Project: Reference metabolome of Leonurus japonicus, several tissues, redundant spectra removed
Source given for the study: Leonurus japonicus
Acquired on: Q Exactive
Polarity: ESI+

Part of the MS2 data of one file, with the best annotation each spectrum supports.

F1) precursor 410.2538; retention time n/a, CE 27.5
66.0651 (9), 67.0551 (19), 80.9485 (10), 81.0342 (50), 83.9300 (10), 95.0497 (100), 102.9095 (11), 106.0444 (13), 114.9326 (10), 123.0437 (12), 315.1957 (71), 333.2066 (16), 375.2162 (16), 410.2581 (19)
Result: Ion formula C22H36NO6+; adduct and structure open.
Fragment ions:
  67.0551 C5H7+
  81.0342 C5H5O+
  95.0497 C6H7O+
  123.0437 C7H7O2+
  315.1957 C20H27O3+
  333.2066 C20H29O4+
  375.2162 C22H31O5+
  410.2581 precursor

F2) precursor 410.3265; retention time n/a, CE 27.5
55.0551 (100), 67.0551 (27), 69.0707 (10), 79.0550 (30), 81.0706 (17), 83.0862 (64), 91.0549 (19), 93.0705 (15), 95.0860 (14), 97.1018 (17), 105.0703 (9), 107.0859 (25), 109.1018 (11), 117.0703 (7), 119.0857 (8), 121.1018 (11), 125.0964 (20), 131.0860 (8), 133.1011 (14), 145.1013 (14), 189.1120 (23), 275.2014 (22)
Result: C24H44NO4+; most likely C24H40O4 as [M+NH4]+. No structure assigned.
Fragment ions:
  55.0551 C4H7+
  67.0551 C5H7+
  69.0707 C5H9+
  79.0550 C6H7+
  81.0706 C6H9+
  83.0862 C6H11+
  91.0549 C7H7+
  93.0705 C7H9+
  95.0860 C7H11+
  97.1018 C7H13+
  105.0703 C8H9+
  107.0859 C8H11+
  109.1018 C8H13+
  117.0703 C9H9+
  119.0857 C9H11+
  121.1018 C9H13+
  125.0964 C8H13O+
  131.0860 C10H11+
  133.1011 C10H13+
  145.1013 C11H13+
  189.1120 C9H17O4+

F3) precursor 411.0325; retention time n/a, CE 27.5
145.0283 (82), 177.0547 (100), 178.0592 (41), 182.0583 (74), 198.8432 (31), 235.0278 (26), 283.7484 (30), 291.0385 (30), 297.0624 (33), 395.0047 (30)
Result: Unassigned.

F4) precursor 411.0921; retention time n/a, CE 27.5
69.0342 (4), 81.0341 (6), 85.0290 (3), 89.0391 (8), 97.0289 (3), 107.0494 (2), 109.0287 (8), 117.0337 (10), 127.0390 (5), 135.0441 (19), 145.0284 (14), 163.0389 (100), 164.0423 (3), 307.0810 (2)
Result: Ion formula C18H19O11+; adduct and structure open.
Fragment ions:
  81.0341 C5H5O+
  89.0391 C7H5+
  109.0287 C6H5O2+
  117.0337 C8H5O+
  127.0390 C6H7O3+
  135.0441 C8H7O2+
  145.0284 C9H5O2+
  163.0389 C9H7O3+

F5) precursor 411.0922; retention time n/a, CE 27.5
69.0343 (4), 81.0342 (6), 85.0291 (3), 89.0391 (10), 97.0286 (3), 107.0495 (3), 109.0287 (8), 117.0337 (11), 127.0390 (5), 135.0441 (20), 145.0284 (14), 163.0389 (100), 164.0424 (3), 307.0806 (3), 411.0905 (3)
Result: Ion formula C18H19O11+; adduct and structure open.
Fragment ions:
  81.0342 C5H5O+
  89.0391 C7H5+
  109.0287 C6H5O2+
  117.0337 C8H5O+
  127.0390 C6H7O3+
  135.0441 C8H7O2+
  145.0284 C9H5O2+
  163.0389 C9H7O3+
  411.0905 precursor

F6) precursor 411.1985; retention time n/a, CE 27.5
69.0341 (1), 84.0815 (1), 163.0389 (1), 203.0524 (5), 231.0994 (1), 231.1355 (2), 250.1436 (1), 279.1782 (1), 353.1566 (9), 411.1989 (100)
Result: C19H32NaO8+; most likely C19H32O8 as [M+Na]+. No structure assigned.
Fragment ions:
  69.0341 C4H5O+
  163.0389 C9H7O3+
  203.0524 C6H12NaO6+
  231.0994 C12H16NaO3+
  231.1355 C13H20NaO2+
  353.1566 C16H26NaO7+
  411.1989 precursor
Possible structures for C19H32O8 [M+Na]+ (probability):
  CC(=O)CC(O)C1=C(C)CC(OC2OC(CO)C(O)C(O)C2O)CC1(C)C (in silico), p=6%
  CC(=O)CCC1=C(C)C(OC2OC(CO)C(O)C(O)C2O)C(O)CC1(C)C, p=3%
  Rehmaionoside C, CC(=O)C=CC1(O)C(C)(C)CCCC1(C)OC1OC(CO)C(O)C(O)C1O, p=3%
  other, p=88%

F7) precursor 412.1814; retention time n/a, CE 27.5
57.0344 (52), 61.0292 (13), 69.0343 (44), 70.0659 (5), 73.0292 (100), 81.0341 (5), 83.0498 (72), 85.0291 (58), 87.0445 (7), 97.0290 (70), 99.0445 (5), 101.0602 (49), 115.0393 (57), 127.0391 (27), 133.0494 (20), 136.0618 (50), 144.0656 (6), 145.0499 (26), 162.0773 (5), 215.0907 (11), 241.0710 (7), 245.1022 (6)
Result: C16H30NO11+; most likely C16H26O11 as [M+NH4]+. No structure assigned.
Fragment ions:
  57.0344 C3H5O+
  61.0292 C2H5O2+
  69.0343 C4H5O+
  73.0292 C3H5O2+
  81.0341 C5H5O+
  83.0498 C5H7O+
  85.0291 C4H5O2+
  87.0445 C4H7O2+
  97.0290 C5H5O2+
  99.0445 C5H7O2+
  101.0602 C5H9O2+
  115.0393 C5H7O3+
  127.0391 C6H7O3+
  133.0494 C5H9O4+
  145.0499 C6H9O4+
  162.0773 C6H12NO4+
  245.1022 C11H17O6+
Possible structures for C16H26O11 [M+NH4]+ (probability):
  CC(C)=CC(=O)OC1OC(COC2OCC(O)C(O)C2O)C(O)C(O)C1O (in silico), p=13%
  CC=C(C)C(=O)OC1OC(COC2OCC(O)C(O)C2O)C(O)C(O)C1O (in silico), p=3%
  other, p=84%

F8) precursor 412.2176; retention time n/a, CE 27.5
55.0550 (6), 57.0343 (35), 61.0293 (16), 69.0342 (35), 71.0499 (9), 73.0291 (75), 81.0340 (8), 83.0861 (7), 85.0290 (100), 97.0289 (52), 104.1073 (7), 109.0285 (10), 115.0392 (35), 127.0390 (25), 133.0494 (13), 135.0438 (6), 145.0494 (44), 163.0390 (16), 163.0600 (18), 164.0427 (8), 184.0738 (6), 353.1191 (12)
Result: 3-Hexenylvicianoside, CCC=CCCOC1OC(COC2OCC(O)C(O)C2O)C(O)C(O)C1O or a close isomer (C17H30O10, [M+NH4]+).
Fragment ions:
  55.0550 C4H7+
  57.0343 C3H5O+
  61.0293 C2H5O2+
  69.0342 C4H5O+
  71.0499 C4H7O+
  73.0291 C3H5O2+
  81.0340 C5H5O+
  83.0861 C6H11+
  85.0290 C4H5O2+
  97.0289 C5H5O2+
  109.0285 C6H5O2+
  115.0392 C5H7O3+
  127.0390 C6H7O3+
  133.0494 C5H9O4+
  135.0438 C8H7O2+
  145.0494 C6H9O4+
  163.0390 C9H7O3+
  163.0600 C6H11O5+
Possible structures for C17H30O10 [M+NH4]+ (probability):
  3-Hexenylvicianoside, CCC=CCCOC1OC(COC2OCC(O)C(O)C2O)C(O)C(O)C1O, p=20%
  other, p=80%

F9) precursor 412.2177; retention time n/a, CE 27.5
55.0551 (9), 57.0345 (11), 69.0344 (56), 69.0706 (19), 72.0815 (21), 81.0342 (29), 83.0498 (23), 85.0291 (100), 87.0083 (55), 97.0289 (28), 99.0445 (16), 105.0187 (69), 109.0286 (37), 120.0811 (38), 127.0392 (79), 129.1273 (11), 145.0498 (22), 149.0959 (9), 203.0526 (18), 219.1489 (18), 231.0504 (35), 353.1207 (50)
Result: Ion formula C17H34NO10+; adduct and structure open. Likely class: Fatty Acyls.
Fragment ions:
  55.0551 C4H7+
  57.0345 C3H5O+
  69.0344 C4H5O+
  69.0706 C5H9+
  81.0342 C5H5O+
  83.0498 C5H7O+
  85.0291 C4H5O2+
  87.0083 C3H3O3+
  97.0289 C5H5O2+
  99.0445 C5H7O2+
  105.0187 C3H5O4+
  109.0286 C6H5O2+
  127.0392 C6H7O3+
  129.1273 C8H17O+
  145.0498 C6H9O4+
  149.0959 C10H13O+

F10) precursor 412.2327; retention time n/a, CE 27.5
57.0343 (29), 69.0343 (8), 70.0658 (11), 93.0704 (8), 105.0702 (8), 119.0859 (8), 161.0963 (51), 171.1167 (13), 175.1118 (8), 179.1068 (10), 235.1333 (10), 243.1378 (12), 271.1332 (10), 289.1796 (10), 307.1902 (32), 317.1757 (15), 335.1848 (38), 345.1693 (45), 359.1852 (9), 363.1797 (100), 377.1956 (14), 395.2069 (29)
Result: Ion formula C21H34NO7+; adduct and structure open.
Fragment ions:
  57.0343 C3H5O+
  69.0343 C4H5O+
  93.0704 C7H9+
  105.0702 C8H9+
  119.0859 C9H11+
  161.0963 C11H13O+
  171.1167 C13H15+
  175.1118 C12H15O+
  179.1068 C11H15O2+
  235.1333 C14H19O3+
  289.1796 C18H25O3+
  307.1902 C18H27O4+
  317.1757 C19H25O4+
  335.1848 C19H27O5+
  345.1693 C20H25O5+
  359.1852 C21H27O5+
  363.1797 C20H27O6+
  377.1956 C21H29O6+
  395.2069 C21H31O7+

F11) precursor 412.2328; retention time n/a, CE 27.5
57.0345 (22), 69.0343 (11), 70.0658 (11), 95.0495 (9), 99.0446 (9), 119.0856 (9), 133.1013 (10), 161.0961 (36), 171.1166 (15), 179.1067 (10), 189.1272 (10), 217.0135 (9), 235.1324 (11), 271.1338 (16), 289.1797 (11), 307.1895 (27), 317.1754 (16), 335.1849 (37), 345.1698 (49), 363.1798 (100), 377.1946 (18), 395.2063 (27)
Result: C21H34NO7+; most likely C21H30O7 as [M+NH4]+. No structure assigned.
Fragment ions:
  57.0345 C3H5O+
  69.0343 C4H5O+
  95.0495 C6H7O+
  99.0446 C5H7O2+
  119.0856 C9H11+
  133.1013 C10H13+
  161.0961 C11H13O+
  171.1166 C13H15+
  179.1067 C11H15O2+
  189.1272 C13H17O+
  235.1324 C14H19O3+
  289.1797 C18H25O3+
  317.1754 C19H25O4+
  335.1849 C19H27O5+
  345.1698 C20H25O5+
  363.1798 C20H27O6+
  395.2063 C21H31O7+

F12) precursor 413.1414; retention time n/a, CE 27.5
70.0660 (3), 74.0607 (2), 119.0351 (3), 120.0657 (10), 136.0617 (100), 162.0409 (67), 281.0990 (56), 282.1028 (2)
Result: Neutral formula C15H20N6O8 ([M+H]+); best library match N6-Threonylcarbamoyladenosine, SMILES CC(O)C(NC(=O)Nc1ncnc2c1ncn2C1OC(CO)C(O)C1O)C(=O)O.
Fragment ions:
  74.0607 C3H8NO+
  120.0657 C4H10NO3+ from *NC(C(=O)O)C(C)O
  136.0617 C5H6N5+ protonated adenine

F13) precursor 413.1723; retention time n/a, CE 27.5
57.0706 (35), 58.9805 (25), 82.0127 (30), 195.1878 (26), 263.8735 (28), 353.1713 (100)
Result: No confident match or formula.

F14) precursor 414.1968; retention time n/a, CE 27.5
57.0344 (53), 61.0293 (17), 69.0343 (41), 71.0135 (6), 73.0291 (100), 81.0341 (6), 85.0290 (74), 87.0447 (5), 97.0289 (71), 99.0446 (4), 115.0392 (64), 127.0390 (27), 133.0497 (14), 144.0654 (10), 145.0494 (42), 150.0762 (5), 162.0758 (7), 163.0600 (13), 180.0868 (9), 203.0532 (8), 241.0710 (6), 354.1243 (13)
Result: C16H32NO11+; most likely C16H28O11 as [M+NH4]+. No structure assigned. Likely class: Fatty Acyls.
Fragment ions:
  57.0344 C3H5O+
  61.0293 C2H5O2+
  69.0343 C4H5O+
  71.0135 C3H3O2+
  73.0291 C3H5O2+
  81.0341 C5H5O+
  85.0290 C4H5O2+
  87.0447 C4H7O2+
  97.0289 C5H5O2+
  99.0446 C5H7O2+
  115.0392 C5H7O3+
  127.0390 C6H7O3+
  133.0497 C5H9O4+
  145.0494 C6H9O4+
  150.0762 C5H12NO4+
  162.0758 C6H12NO4+
  163.0600 C6H11O5+
  180.0868 C6H14NO5+
Possible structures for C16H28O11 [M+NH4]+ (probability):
  CC(C)CC(=O)OC1OC(COC2OCC(O)C(O)C2O)C(O)C(O)C1O (in silico), p=13%
  CCC(C)C(=O)OC1OC(COC2OCC(O)C(O)C2O)C(O)C(O)C1O, p=6%
  other, p=81%

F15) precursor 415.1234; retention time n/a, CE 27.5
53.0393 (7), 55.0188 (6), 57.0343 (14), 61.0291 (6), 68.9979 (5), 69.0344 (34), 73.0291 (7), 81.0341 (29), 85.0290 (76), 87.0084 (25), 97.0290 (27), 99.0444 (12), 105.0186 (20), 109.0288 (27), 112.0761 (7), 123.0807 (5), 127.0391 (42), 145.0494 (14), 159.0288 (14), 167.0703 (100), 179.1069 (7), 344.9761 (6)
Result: C18H23O11+; most likely C18H22O11 as [M+H]+. No structure assigned.
Fragment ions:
  53.0393 C4H5+
  55.0188 C3H3O+
  57.0343 C3H5O+
  61.0291 C2H5O2+
  68.9979 C3HO2+
  69.0344 C4H5O+
  73.0291 C3H5O2+
  81.0341 C5H5O+
  85.0290 C4H5O2+
  87.0084 C3H3O3+
  97.0290 C5H5O2+
  99.0444 C5H7O2+
  105.0186 C3H5O4+
  109.0288 C6H5O2+
  123.0807 C8H11O+
  127.0391 C6H7O3+
  145.0494 C6H9O4+
  159.0288 C6H7O5+
  167.0703 C9H11O3+
  179.1069 C11H15O2+

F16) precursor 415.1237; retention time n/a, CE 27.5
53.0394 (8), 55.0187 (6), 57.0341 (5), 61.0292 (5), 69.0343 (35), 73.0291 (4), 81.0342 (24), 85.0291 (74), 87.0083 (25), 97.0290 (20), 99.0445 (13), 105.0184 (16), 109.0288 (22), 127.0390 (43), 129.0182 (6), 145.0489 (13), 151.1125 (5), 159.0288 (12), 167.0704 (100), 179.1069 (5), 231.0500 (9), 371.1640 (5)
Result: C18H23O11+; most likely C18H22O11 as [M+H]+. No structure assigned.
Fragment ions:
  53.0394 C4H5+
  55.0187 C3H3O+
  57.0341 C3H5O+
  61.0292 C2H5O2+
  69.0343 C4H5O+
  73.0291 C3H5O2+
  81.0342 C5H5O+
  85.0291 C4H5O2+
  87.0083 C3H3O3+
  97.0290 C5H5O2+
  99.0445 C5H7O2+
  105.0184 C3H5O4+
  109.0288 C6H5O2+
  127.0390 C6H7O3+
  129.0182 C5H5O4+
  145.0489 C6H9O4+
  151.1125 C10H15O+
  159.0288 C6H7O5+
  167.0704 C9H11O3+
  179.1069 C11H15O2+
  231.0500 C9H11O7+

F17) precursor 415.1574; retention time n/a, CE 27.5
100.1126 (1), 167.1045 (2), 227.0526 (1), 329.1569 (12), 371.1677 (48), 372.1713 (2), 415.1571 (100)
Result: C17H28NaO10+; most likely C17H28O10 as [M+Na]+. No structure assigned.
Fragment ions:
  167.1045 C8H16NaO2+
  329.1569 C14H26NaO7+
  371.1677 C16H28NaO8+
  415.1571 precursor

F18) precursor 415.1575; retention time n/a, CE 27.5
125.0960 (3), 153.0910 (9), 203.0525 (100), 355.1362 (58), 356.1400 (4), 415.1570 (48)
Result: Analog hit: 8-O-acetylharpagide | CC(=O)OC1(C)CC(O)C2(O)C=COC(OC3OC(CO)C(O)C(O)C3O)C12 | [M+Na]+ | delta -13.9793 | +H2 -O. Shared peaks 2, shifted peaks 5. Formula C17H28O10, [M+Na]+. Likely change: a carbonyl reduced to CH2. The scaffold is a hypothesis.
Fragment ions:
  153.0910 C9H13O2+
  203.0525 C6H12NaO6+
  355.1362 C15H24NaO8+
  415.1570 precursor

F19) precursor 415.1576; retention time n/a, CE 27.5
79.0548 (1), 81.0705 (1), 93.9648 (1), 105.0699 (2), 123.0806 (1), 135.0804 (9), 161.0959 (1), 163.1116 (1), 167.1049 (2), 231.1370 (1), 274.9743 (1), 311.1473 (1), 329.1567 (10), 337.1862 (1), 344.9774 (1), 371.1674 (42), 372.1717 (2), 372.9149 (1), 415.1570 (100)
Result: C17H28NaO10+; most likely C17H28O10 as [M+Na]+. No structure assigned.
Fragment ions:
  105.0699 C8H9+
  135.0804 C9H11O+
  167.1049 C8H16NaO2+
  329.1567 C14H26NaO7+
  371.1674 C16H28NaO8+
  415.1570 precursor

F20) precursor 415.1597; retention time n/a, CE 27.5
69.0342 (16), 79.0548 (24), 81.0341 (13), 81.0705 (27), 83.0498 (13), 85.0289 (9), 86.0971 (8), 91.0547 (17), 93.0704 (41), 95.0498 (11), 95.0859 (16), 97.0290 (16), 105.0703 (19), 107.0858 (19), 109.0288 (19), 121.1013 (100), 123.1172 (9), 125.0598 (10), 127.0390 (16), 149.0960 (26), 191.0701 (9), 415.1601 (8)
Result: Ion formula C19H27O10+; adduct and structure open.
Fragment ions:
  69.0342 C4H5O+
  79.0548 C6H7+
  81.0341 C5H5O+
  81.0705 C6H9+
  83.0498 C5H7O+
  85.0289 C4H5O2+
  91.0547 C7H7+
  93.0704 C7H9+
  95.0498 C6H7O+
  95.0859 C7H11+
  97.0290 C5H5O2+
  105.0703 C8H9+
  107.0858 C8H11+
  109.0288 C6H5O2+
  121.1013 C9H13+
  123.1172 C9H15+
  125.0598 C7H9O2+
  127.0390 C6H7O3+
  149.0960 C10H13O+
  191.0701 C11H11O3+
  415.1601 precursor

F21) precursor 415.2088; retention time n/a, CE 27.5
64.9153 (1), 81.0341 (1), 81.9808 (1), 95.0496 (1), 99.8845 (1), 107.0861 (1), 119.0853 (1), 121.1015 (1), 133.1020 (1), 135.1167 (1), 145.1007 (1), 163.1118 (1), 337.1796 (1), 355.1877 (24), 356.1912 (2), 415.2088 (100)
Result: C22H32NaO6+; most likely C22H32O6 as [M+Na]+. No structure assigned.
Fragment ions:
  81.0341 C5H5O+
  95.0496 C6H7O+
  355.1877 C20H28NaO4+
  415.2088 precursor

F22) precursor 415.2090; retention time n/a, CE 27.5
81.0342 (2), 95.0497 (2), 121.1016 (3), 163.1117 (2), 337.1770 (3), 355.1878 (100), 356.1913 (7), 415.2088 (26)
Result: C22H32NaO6+; most likely C22H32O6 as [M+Na]+. No structure assigned.
Fragment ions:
  355.1878 C20H28NaO4+
  415.2088 precursor

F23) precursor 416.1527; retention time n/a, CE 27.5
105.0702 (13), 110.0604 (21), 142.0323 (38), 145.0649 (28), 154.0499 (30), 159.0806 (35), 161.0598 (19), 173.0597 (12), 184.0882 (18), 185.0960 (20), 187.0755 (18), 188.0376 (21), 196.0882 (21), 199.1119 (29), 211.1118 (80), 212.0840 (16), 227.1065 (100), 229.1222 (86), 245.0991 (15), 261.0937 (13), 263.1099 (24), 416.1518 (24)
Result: Ion formula probably C22H26NO5S+.
Fragment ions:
  105.0702 C8H9+
  110.0604 C6H8NO+
  142.0323 C6H8NOS+
  145.0649 C10H9O+
  154.0499 C7H8NO3+
  159.0806 C11H11O+
  161.0598 C10H9O2+
  173.0597 C11H9O2+
  184.0882 C13H12O+•
  185.0960 C13H13O+
  187.0755 C12H11O2+
  188.0376 C7H10NO3S+
  196.0882 C14H12O+•
  199.1119 C14H15O+
  211.1118 C15H15O+
  212.0840 C14H12O2+•
  227.1065 C15H15O2+
  229.1222 C15H17O2+
  245.0991 C15H17OS+
  263.1099 C15H19O2S+
  416.1518 precursor

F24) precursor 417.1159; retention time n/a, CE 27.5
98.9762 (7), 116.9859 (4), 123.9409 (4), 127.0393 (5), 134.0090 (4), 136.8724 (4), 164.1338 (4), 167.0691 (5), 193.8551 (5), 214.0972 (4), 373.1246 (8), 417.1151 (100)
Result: Unassigned.

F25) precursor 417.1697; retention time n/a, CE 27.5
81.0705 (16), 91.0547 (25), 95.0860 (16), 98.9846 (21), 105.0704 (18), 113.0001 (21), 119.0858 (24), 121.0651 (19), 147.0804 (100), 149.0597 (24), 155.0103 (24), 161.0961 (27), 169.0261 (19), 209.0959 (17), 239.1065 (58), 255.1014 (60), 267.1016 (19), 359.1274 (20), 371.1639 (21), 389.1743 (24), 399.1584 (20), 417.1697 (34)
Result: Ion formula C26H25O5+; adduct and structure open.
Fragment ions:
  81.0705 C6H9+
  91.0547 C7H7+
  95.0860 C7H11+
  105.0704 C8H9+
  119.0858 C9H11+
  121.0651 C8H9O+
  147.0804 C10H11O+
  149.0597 C9H9O2+
  161.0961 C11H13O+
  209.0959 C15H13O+
  239.1065 C16H15O2+
  255.1014 C16H15O3+
  267.1016 C17H15O3+
  359.1274 C23H19O4+
  371.1639 C25H23O3+
  389.1743 C25H25O4+
  399.1584 C26H23O4+
  417.1697 precursor
